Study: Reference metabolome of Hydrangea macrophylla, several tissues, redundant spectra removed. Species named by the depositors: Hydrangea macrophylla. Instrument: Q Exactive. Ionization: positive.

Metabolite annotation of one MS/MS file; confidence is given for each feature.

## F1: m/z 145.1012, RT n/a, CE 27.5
SMALL, ≤ 5 %: m/z 71.050,79.055 [C6H7+ (C5H6 lost)],103.054 [C8H7+ (C3H6 lost)],106.074,116.062,118.065
MEDIUM, 5–30 %: m/z 62.930,91.055 [C7H7+ (C4H6 lost)],99.045,115.054 [C9H7+ (C2H6 lost)],121.966,128.062,129.070 [C10H9+ (CH4 lost)],143.086
LARGE, > 30 %: m/z 105.070 [C8H9+ (C3H4 lost)],117.070 [C9H9+ (C2H4 lost)],130.078 [C10H10+•],145.101 [C11H13+ precursor]
Annotation?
Ion formula C11H13+; adduct and structure open. Estimated probability 0.99.

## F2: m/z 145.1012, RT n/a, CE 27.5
SMALL, ≤ 5 %: m/z 99.045,106.074,116.062,128.062
MEDIUM, 5–30 %: m/z 62.930,91.055 [C7H7+ (C4H6 lost)],115.055 [C9H7+ (C2H6 lost)],117.070 [C9H9+ (C2H4 lost)],121.966,129.070 [C10H9+ (CH4 lost)],143.086
LARGE, > 30 %: m/z 105.070 [C8H9+ (C3H4 lost)],130.078 [C10H10+•],145.101 [C11H13+ precursor]
Annotation?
Ion formula C11H13+; adduct and structure open. Estimated probability 0.99.

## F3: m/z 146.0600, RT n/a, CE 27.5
SMALL, ≤ 5 %: m/z 58.066,84.045,86.061
MEDIUM, 5–30 %: m/z 72.082,117.058,119.049 [C8H7O+ (HCN lost)],119.086,128.050 [C9H6N+ (H2O lost)]
LARGE, > 30 %: m/z 91.055 [C7H7+ (C2HNO lost)],118.065 [C8H8N+ (CO lost)],146.060 [C9H8NO+ precursor]
Identity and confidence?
Ion formula C9H8NO+; adduct and structure open. Estimated probability 1.00.

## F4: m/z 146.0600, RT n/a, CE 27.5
SMALL, ≤ 5 %: m/z 65.039 [C5H5+ (C4H3NO lost)],130.029
MEDIUM, 5–30 %: m/z 56.966,58.066,84.045,84.081,104.050 [C7H6N+ (C2H2O lost)],112.112,117.058,129.045
LARGE, > 30 %: m/z 72.082,91.055 [C7H7+ (C2HNO lost)],118.065 [C8H8N+ (CO lost)],119.049 [C8H7O+ (HCN lost)],128.050 [C9H6N+ (H2O lost)],146.060 [C9H8NO+ precursor]
Which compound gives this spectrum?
Ion formula C9H8NO+; adduct and structure open. Estimated probability 0.99.

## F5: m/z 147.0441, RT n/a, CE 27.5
SMALL, ≤ 5 %: m/z 95.050
MEDIUM, 5–30 %: m/z 65.039 [C5H5+ (C4H2O2 lost)],92.050,104.050,105.070,119.086,120.045,129.045,130.029
LARGE, > 30 %: m/z 91.055 [C7H7+ (C2O2 lost)],119.049 [C8H7O+ (CO lost)],147.044 [C9H7O2+ precursor]
What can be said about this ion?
Ion formula C9H7O2+; adduct and structure open. Estimated probability 1.00.

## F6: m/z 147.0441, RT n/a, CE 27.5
MEDIUM, 5–30 %: m/z 65.039 [C5H5+ (C4H2O2 lost)],105.070,119.086
LARGE, > 30 %: m/z 91.055 [C7H7+ (C2O2 lost)],119.049 [C8H7O+ (CO lost)],147.044 [C9H7O2+ precursor]
Identity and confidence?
Ion formula C9H7O2+; adduct and structure open. Estimated probability 1.00.

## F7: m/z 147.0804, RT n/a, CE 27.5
SMALL, ≤ 5 %: m/z 103.055 [C8H7+ (C2H4O lost)],107.050 [C7H7O+ (C3H4 lost)],123.965,129.070 [C10H9+ (H2O lost)],132.057
MEDIUM, 5–30 %: m/z 55.019 [C3H3O+ (C7H8 lost)],65.039 [C5H5+ (C5H6O lost)],79.055 [C6H7+ (C4H4O lost)],105.070 [C8H9+ (C2H2O lost)],117.070 [C9H9+ (CH2O lost)],137.060
LARGE, > 30 %: m/z 91.055 [C7H7+ (C3H4O lost)],119.049 [C8H7O+ (C2H4 lost)],119.086 [C9H11+ (CO lost)],147.080 [C10H11O+ precursor]
What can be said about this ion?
Ion formula C10H11O+; adduct and structure open. Estimated probability 1.00.
Candidates, with the chance of each: 2-Methyl-3-phenyl-2-propenal, CC(C=O)=Cc1ccccc1 as [M+H]+ 0.30; 5-(cyclopenten-1-yl)-4-hydroxycyclopent-2-en-1-one, O=C1C=CC(O)C1C1=CCCC1 as [M+H-H2O]+ 0.08; 2-phenylbut-3-enal, C=CC(C=O)c1ccccc1 as [M+H]+ 0.05; other 0.57

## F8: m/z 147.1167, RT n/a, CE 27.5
SMALL, ≤ 5 %: m/z 106.073,130.029
MEDIUM, 5–30 %: m/z 55.055 [C4H7+ (C7H8 lost)],79.055 [C6H7+ (C5H8 lost)],103.055 [C8H7+ (C3H8 lost)],117.070 [C9H9+ (C2H6 lost)],119.049,123.965
LARGE, > 30 %: m/z 91.055 [C7H7+ (C4H8 lost)],105.070 [C8H9+ (C3H6 lost)],119.086 [C9H11+ (C2H4 lost)],147.117 [C11H15+ precursor]
Which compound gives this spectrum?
Ion formula C11H15+; adduct and structure open. Estimated probability 1.00.
